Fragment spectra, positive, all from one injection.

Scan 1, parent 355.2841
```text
  355.2843=1000 = C21H39O4+ (precursor)
  319.2620=264 = C21H35O2+ (loss of 2 H2O)
  308.8992=445
  263.2376=330 = C18H31O+ (loss of C3H8O3)
  258.8627=260
  245.2258=315 = C18H29+
  218.8686=289
  135.1166=343 = C10H15+
  133.1012=281 = C10H13+
  123.1167=284 = C9H15+
  121.1012=580 = C9H13+
  109.1012=519 = C8H13+
  107.0855=233 = C8H11+
  97.1012=524 = C7H13+
  95.0856=865 = C7H11+
  93.0700=321 = C7H9+
  83.0856=493 = C6H11+
  81.0700=917 = C6H9+
  76.0395=359
  69.0702=472 = C5H9+
  67.0545=370 = C5H7+
  57.0704=331 = C4H9+
```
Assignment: Ion formula C21H39O4+; adduct and structure open. tR 441 s.

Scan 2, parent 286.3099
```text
  286.3101=1000 = C18H40NO+ (precursor)
  269.2272=112
  123.1166=27
  121.1018=27
  119.0853=26
  111.1167=35 = C8H15+
  109.1010=59 = C8H13+
  105.0698=27
  97.1012=162 = C7H13+
  95.0857=111 = C7H11+
  91.0211=26
  85.1013=331 = C6H13+
  83.0857=202 = C6H11+
  81.0700=89 = C6H9+
  77.0057=81
  71.0858=501 = C5H11+
  69.0701=233 = C5H9+
  67.0546=57 = C5H7+
  62.9903=62
  57.0703=695 = C4H9+
  57.0339=29 = C3H5O+
  55.0547=100 = C4H7+
```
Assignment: Ion formula C18H40NO+; adduct and structure open. tR 441 s.

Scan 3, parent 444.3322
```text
  427.3067=175 = C24H43O6+ (loss of NH3)
  299.2581=329 = C18H35O3+
  281.2467=159 = C18H33O2+
  263.2371=206 = C18H31O+
  245.2263=270
  155.1430=310 = C10H19O+
  135.1167=153 = C10H15+
  129.0547=530 = C6H9O3+
  123.1170=154 = C9H15+
  121.1012=212 = C9H13+
  111.1165=143 = C8H15+
  109.1012=361 = C8H13+
  97.1012=260 = C7H13+
  95.0855=505 = C7H11+
  83.0855=279 = C6H11+
  83.0492=208 = C5H7O+
  81.0700=439 = C6H9+
  71.0859=282 = C5H11+
  69.0701=254 = C5H9+
  69.0339=1000 = C4H5O+
  67.0547=161 = C5H7+
  57.0703=205 = C4H9+
```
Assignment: Likely formula C24H42O6 ([M+NH4]+, ion C24H46NO6+). tR 442 s.
Possible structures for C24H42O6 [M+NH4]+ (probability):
  CCCCCCCCC1OC1CCCCCCCC(=O)OC1COC2C(O)COC12 (in silico) 0.11
  CCCCCCC(O)CC=CCCCCCCCC(=O)OC1COC2C(O)COC12 0.07
  other 0.82

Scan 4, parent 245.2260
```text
  245.2262=1000 = C18H29+ (precursor)
  189.1637=115 = C14H21+ (loss of C4H8)
  175.1481=191 = C13H19+ (loss of C5H10)
  163.1480=170 = C12H19+ (loss of C6H10)
  161.1325=289 = C12H17+ (loss of C6H12)
  149.1324=165 = C11H17+ (loss of C7H12)
  147.1167=245 = C11H15+ (loss of C7H14)
  135.1167=139 = C10H15+
  133.1011=275 = C10H13+
  123.1166=66 = C9H15+
  121.1011=239 = C9H13+
  119.0855=161 = C9H11+
  109.1012=115 = C8H13+
  107.0855=140 = C8H11+
  105.0699=125 = C8H9+
  95.0855=214 = C7H11+
  93.0699=175 = C7H9+
  91.0542=118 = C7H7+
  81.0700=201 = C6H9+
  79.0544=76 = C6H7+
  69.0702=75 = C5H9+
  67.0546=129 = C5H7+
```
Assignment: Ion formula C18H29+; adduct and structure open. tR 442 s.

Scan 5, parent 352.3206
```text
  335.2940=730 = C22H39O2+ (loss of NH3)
  320.2592=133
  317.2822=143
  311.2397=561
  161.1324=97 = C12H17+
  149.1327=106 = C11H17+
  137.1325=113 = C10H17+
  135.1166=170 = C10H15+
  123.1167=337 = C9H15+
  121.1013=230 = C9H13+
  109.1012=584 = C8H13+
  107.0855=134 = C8H11+
  97.1012=199 = C7H13+
  95.0855=1000 = C7H11+
  93.0697=149 = C7H9+
  83.0857=240 = C6H11+
  81.0700=842 = C6H9+
  71.0858=183 = C5H11+
  69.0703=272 = C5H9+
  67.0545=391 = C5H7+
  57.0703=282 = C4H9+
  55.0547=124 = C4H7+
```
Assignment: Likely formula C22H38O2 ([M+NH4]+, ion C22H42NO2+). Likely class: Fatty Acyls. tR 442 s.

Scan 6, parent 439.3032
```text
  439.3028=1000 = C23H44NaO6+ (precursor)
  380.2834=15
  379.2816=257 = C21H40NaO4+ (loss of C2H4O2)
  356.1939=15
  355.1788=63
  337.2048=16
  319.1938=18
  299.2340=31
  229.0368=43
  186.0060=54
  181.0519=16
  175.0060=18
  172.9742=15
  162.9899=15
  95.0854=37 = C7H11+
  89.0596=16
  83.0856=29 = C6H11+
  81.0700=36 = C6H9+
  71.0856=30 = C5H11+
  69.0702=17 = C5H9+
  67.0544=30 = C5H7+
  57.0704=32 = C4H9+
```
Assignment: Likely formula C23H44O6 ([M+Na]+, ion C23H44NaO6+). tR 443 s.
Possible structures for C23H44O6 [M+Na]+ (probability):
  2-O-[(3r)-3-(acetyloxy)octadecanoyl]-glycerol, CCCCCCCCCCCCCCCC(CC(=O)OC(CO)CO)OC(C)=O 0.11
  CC(=O)OC(CCCCCCCCCCCCC(C)C)CC(=O)OC(CO)CO 0.09
  other 0.80

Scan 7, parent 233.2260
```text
  233.2263=1000 = C17H29+ (precursor)
  191.1794=46 = C14H23+ (loss of C3H6)
  177.1636=135 = C13H21+ (loss of C4H8)
  163.1481=205 = C12H19+ (loss of C5H10)
  151.1481=89 = C11H19+ (loss of C6H10)
  149.1325=426 = C11H17+ (loss of C6H12)
  137.1325=70 = C10H17+ (loss of C7H12)
  135.1167=744 = C10H15+ (loss of C7H14)
  123.1168=77 = C9H15+
  121.1011=598 = C9H13+
  109.1011=164 = C8H13+
  107.0855=334 = C8H11+
  97.1012=66 = C7H13+
  95.0855=381 = C7H11+
  93.0699=389 = C7H9+
  83.0856=120 = C6H11+
  81.0700=360 = C6H9+
  79.0544=143 = C6H7+
  69.0702=104 = C5H9+
  67.0545=173 = C5H7+
  57.0703=69 = C4H9+
  55.0547=55 = C4H7+
```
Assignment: Ion formula C17H29+; adduct and structure open. tR 445 s.

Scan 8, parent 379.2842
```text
  352.1934=206
  287.2366=1000 = C20H31O+ (loss of C3H8O3)
  269.2261=679 = C20H29+
  245.2263=253 = C18H29+
  203.1795=542 = C15H23+
  189.1638=237 = C14H21+
  185.1326=272 = C14H17+
  175.1481=219 = C13H19+
  171.1170=316 = C13H15+
  161.1323=204 = C12H17+
  147.1168=217 = C11H15+
  133.1011=425 = C10H13+
  131.0855=190 = C10H11+
  121.1012=412 = C9H13+
  119.0856=382 = C9H11+
  107.0856=190 = C8H11+
  105.0698=245 = C8H9+
  95.0856=402 = C7H11+
  93.0699=264 = C7H9+
  91.0543=199 = C7H7+
  81.0701=377 = C6H9+
  67.0546=284 = C5H7+
```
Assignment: Ion formula C23H39O4+; adduct and structure open. May be an in-source fragment of scan 6. tR 446 s.

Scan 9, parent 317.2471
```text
  317.2473=1000 = C21H33O2+ (precursor)
  285.2209=398 = C20H29O+ (loss of CH4O)
  267.2101=234 = C20H27+ (loss of CH6O2)
  201.1640=172 = C15H21+
  201.1271=262 = C14H17O+
  183.1168=283
  173.1324=168 = C13H17+
  157.1012=219 = C12H13+
  145.1011=343 = C11H13+
  133.1012=182 = C10H13+
  131.0855=462 = C10H11+
  129.0697=200 = C10H9+
  119.0855=293 = C9H11+
  117.0698=181 = C9H9+
  105.0699=426 = C8H9+
  95.0855=308 = C7H11+
  93.0700=183 = C7H9+
  91.0542=248 = C7H7+
  81.0700=329 = C6H9+
  69.0702=174 = C5H9+
  67.0545=285 = C5H7+
  57.0704=206 = C4H9+
```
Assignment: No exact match. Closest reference: 6-pentadeca-1,3,6,9-tetraenyloxan-2-one, CCCCCC=CCC=CCC=CC=CC1CCCC(=O)O1 ([M+H]+ 303.2319), shifted by +14.0157 (+CH2). So [M+H]+ of C21H32O2. Most simply one more CH2 (methylated form or homolog), position undetermined. The scaffold is a hypothesis. tR 447 s.

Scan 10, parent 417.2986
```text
  417.3016=1000 = C26H41O4+ (precursor)
  399.2896=260 = C26H39O3+ (loss of H2O)
  381.2773=504 = C26H37O2+ (loss of 2 H2O)
  375.3064=439
  357.2796=492 = C24H37O2+ (loss of C2H4O2)
  339.2671=200 = C24H35O+ (loss of C2H6O3)
  173.1318=160 = C13H17+
  159.1169=199 = C12H15+
  145.1010=197 = C11H13+
  135.1169=205 = C10H15+
  133.1012=202 = C10H13+
  121.1011=235 = C9H13+
  119.0855=232 = C9H11+
  109.1011=190 = C8H13+
  107.0854=271 = C8H11+
  105.0699=178 = C8H9+
  95.0855=393 = C7H11+
  93.0700=277 = C7H9+
  81.0700=375 = C6H9+
  79.0543=169 = C6H7+
  69.0702=257 = C5H9+
  67.0546=211 = C5H7+
```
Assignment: Ion formula C26H41O4+; adduct and structure open. tR 448 s.
Possible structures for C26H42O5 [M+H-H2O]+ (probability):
  C=CCCC=CC=CCCCCCCCCC1CCC(C2CCC(CC(=O)O)OO2)O1 0.12
  other 0.88

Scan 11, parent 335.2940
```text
  335.2952=413 = C22H39O2+ (precursor)
  317.2831=88 = C22H37O+ (loss of H2O)
  189.0057=72
  175.1483=67 = C13H19+
  137.1324=135 = C10H17+
  135.1167=87 = C10H15+
  133.1013=81 = C10H13+
  127.1116=86 = C8H15O+
  123.1167=382 = C9H15+
  121.1012=132 = C9H13+
  109.1012=660 = C8H13+
  107.0855=100 = C8H11+
  97.1012=122 = C7H13+
  95.0855=926 = C7H11+
  93.0699=95 = C7H9+
  83.0856=167 = C6H11+
  81.0700=1000 = C6H9+
  71.0859=75 = C5H11+
  69.0702=168 = C5H9+
  67.0546=662 = C5H7+
  57.0704=215 = C4H9+
  55.0547=73 = C4H7+
```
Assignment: Ion formula C22H39O2+; adduct and structure open. tR 450 s.

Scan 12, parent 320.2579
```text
  320.2579=1000 = C20H34NO2+ (precursor)
  302.2470=75 = C20H32NO+ (loss of H2O)
  288.1948=159
  280.2630=599
  263.2357=123
  260.2003=62 = C17H26NO+ (loss of C3H8O)
  245.2260=79 = C18H29+ (loss of C2H5NO2)
  177.0732=62
  163.0576=60
  147.1168=54 = C11H15+
  136.1120=174 = C9H14N+
  123.1165=62 = C9H15+
  121.1012=55 = C9H13+
  109.1012=128 = C8H13+
  97.1011=59 = C7H13+
  95.0856=161 = C7H11+
  93.0698=64 = C7H9+
  83.0857=78 = C6H11+
  81.0700=151 = C6H9+
  69.0701=70 = C5H9+
  67.0545=77 = C5H7+
  57.0703=53 = C4H9+
```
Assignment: Ion formula C20H34NO2+; adduct and structure open. tR 451 s.

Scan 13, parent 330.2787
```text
  330.2791=1000 = C22H36NO+ (precursor)
  313.2520=670 = C22H33O+ (loss of NH3)
  295.2406=209
  267.1266=188
  215.1793=242 = C16H23+
  175.1482=190 = C13H19+
  173.1326=249 = C13H17+
  161.1323=222 = C12H17+
  159.1167=293 = C12H15+
  147.1168=255 = C11H15+
  145.1011=273 = C11H13+
  135.1168=215 = C10H15+
  133.1011=330 = C10H13+
  131.0856=336 = C10H11+
  121.1010=242 = C9H13+
  119.0853=231 = C9H11+
  109.1012=183 = C8H13+
  105.0699=228 = C8H9+
  95.0856=261 = C7H11+
  93.0698=210 = C7H9+
  91.0541=178 = C7H7+
  81.0700=354 = C6H9+
```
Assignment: Ion formula C22H36NO+; adduct and structure open. tR 451 s.

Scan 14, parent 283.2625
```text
  283.2628=1000 = C18H35O2+ (precursor)
  242.2477=223
  149.1325=78 = C11H17+
  135.1166=111 = C10H15+
  123.1167=129 = C9H15+
  121.1011=107 = C9H13+
  109.1011=313 = C8H13+
  107.0855=99 = C8H11+
  97.1012=202 = C7H13+
  95.0855=491 = C7H11+
  93.0699=78 = C7H9+
  93.0366=205
  85.0648=86 = C5H9O+
  83.0856=318 = C6H11+
  81.0700=394 = C6H9+
  75.0262=113
  71.0858=97 = C5H11+
  71.0494=100 = C4H7O+
  69.0701=349 = C5H9+
  67.0545=181 = C5H7+
  57.0703=165 = C4H9+
  55.0547=187 = C4H7+
```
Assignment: Likely formula C18H34O2 ([M+H]+, ion C18H35O2+). tR 452 s.

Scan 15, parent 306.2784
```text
  306.2784=478 = C20H36NO+ (precursor)
  289.2519=763 = C20H33O+ (loss of NH3)
  271.2415=279 = C20H31+ (loss of H2O + NH3)
  173.1323=145
  163.1480=121 = C12H19+
  149.1324=200 = C11H17+
  145.1011=132 = C11H13+
  137.1324=168 = C10H17+
  135.1167=288 = C10H15+
  133.1011=136 = C10H13+
  131.0854=117 = C10H11+
  123.1167=370 = C9H15+
  121.1011=323 = C9H13+
  109.1011=646 = C8H13+
  107.0855=278 = C8H11+
  97.1012=126 = C7H13+
  95.0855=1000 = C7H11+
  93.0699=278 = C7H9+
  83.0856=194 = C6H11+
  81.0700=885 = C6H9+
  69.0702=163 = C5H9+
  67.0545=480 = C5H7+
```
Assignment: Ion formula C20H36NO+; adduct and structure open. tR 453 s.

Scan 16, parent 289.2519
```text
  289.2523=1000 = C20H33O+ (precursor)
  271.2417=246 = C20H31+ (loss of H2O)
  177.1636=90 = C13H21+
  163.1483=111 = C12H19+
  159.1170=92 = C12H15+
  149.1325=235 = C11H17+
  145.1013=105 = C11H13+
  135.1167=351 = C10H15+
  133.1012=94 = C10H13+
  131.0856=119 = C10H11+
  121.1012=406 = C9H13+
  119.0855=98 = C9H11+
  109.1013=160 = C8H13+
  107.0855=282 = C8H11+
  105.0698=88 = C8H9+
  95.0855=319 = C7H11+
  93.0699=385 = C7H9+
  83.0857=87 = C6H11+
  81.0700=313 = C6H9+
  79.0543=168 = C6H7+
  69.0702=91 = C5H9+
  67.0546=189 = C5H7+
```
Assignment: Ion formula C20H33O+; adduct and structure open. Likely class: Fatty Acyls. tR 453 s.

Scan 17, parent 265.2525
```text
  265.2523=1000 = C18H33O+ (precursor)
  247.2419=565 = C18H31+ (loss of H2O)
  163.1481=198 = C12H19+
  149.1325=333 = C11H17+
  135.1167=513 = C10H15+
  123.1167=235 = C9H15+
  121.1011=490 = C9H13+
  111.1167=251 = C8H15+
  109.1011=541 = C8H13+
  107.0855=286 = C8H11+
  97.1012=583 = C7H13+
  97.0647=152 = C6H9O+
  95.0855=798 = C7H11+
  93.0699=262 = C7H9+
  83.0856=667 = C6H11+
  81.0700=705 = C6H9+
  79.0544=125 = C6H7+
  71.0858=237 = C5H11+
  69.0702=734 = C5H9+
  67.0546=372 = C5H7+
  57.0704=353 = C4H9+
  55.0547=339 = C4H7+
```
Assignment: Ion formula C18H33O+; adduct and structure open. tR 454 s.

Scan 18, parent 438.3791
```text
  421.3531=110 = C23H49O6+ (loss of NH3)
  376.3177=35
  356.1894=98
  239.1486=224 = C10H23O6+
  214.0688=108
  213.0662=209
  177.1120=45
  135.1166=31
  133.0860=556
  119.0858=27
  109.1012=44 = C8H13+
  97.1012=36
  95.0855=114 = C7H11+
  89.0597=1000
  85.1013=172 = C6H13+
  83.0857=84 = C6H11+
  81.0699=112 = C6H9+
  71.0858=271 = C5H11+
  69.0702=103 = C5H9+
  67.0546=28
  57.0704=316 = C4H9+
  55.0548=33
```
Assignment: Likely formula C23H48O6 ([M+NH4]+, ion C23H52NO6+). Likely class: Organooxygen compounds. tR 455 s.
Possible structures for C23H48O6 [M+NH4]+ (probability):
  2-[2-[2-[2-(2-tridecoxyethoxy)ethoxy]ethoxy]ethoxy]ethanol, CCCCCCCCCCCCCOCCOCCOCCOCCOCCO 0.30
  other 0.70

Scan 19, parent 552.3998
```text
  552.4044=129 = C28H59NO7P+ (precursor)
  534.3913=64 = C28H57NO6P+ (loss of H2O)
  184.0732=1000 = C5H15NO4P+
  125.0000=67 = C2H6O4P+
  104.1069=848 = C5H14NO+
  86.0964=161 = C5H12N+
  60.0813=45 = C3H10N+
  59.0496=58 = C3H7O+
```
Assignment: Fragments are those of a lysophosphatidylcholine. Mass fits LPC 20:0, C28H58NO7P, as [M+H]+. tR 455 s.

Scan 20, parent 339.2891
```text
  297.2244=335
  256.2631=534
  149.1324=302 = C11H17+
  135.1167=409 = C10H15+
  123.1166=301 = C9H15+
  121.1011=546 = C9H13+
  109.1012=588 = C8H13+
  107.0854=392 = C8H11+
  100.0757=414
  97.1012=688 = C7H13+
  97.0648=227 = C6H9O+
  95.0855=1000 = C7H11+
  93.0699=380 = C7H9+
  93.0367=261
  85.1012=338 = C6H13+
  83.0856=671 = C6H11+
  81.0700=949 = C6H9+
  75.0263=234
  71.0858=491 = C5H11+
  69.0702=612 = C5H9+
  67.0546=471 = C5H7+
  57.0703=698 = C4H9+
```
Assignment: Likely formula C21H40O4 ([M+H-H2O]+, ion C21H39O3+). Likely class: Glycerolipids. tR 456 s.

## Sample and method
Source: Mus musculus
MS platform: Q Exactive
Run details: extract: methanol-water (4:1); method: C18 reverse phase, positive mode, Q Exactive; treatment: sleep deprivation; strain: C57BL/6N; material: serum
Dataset: ONR Primary - plasma
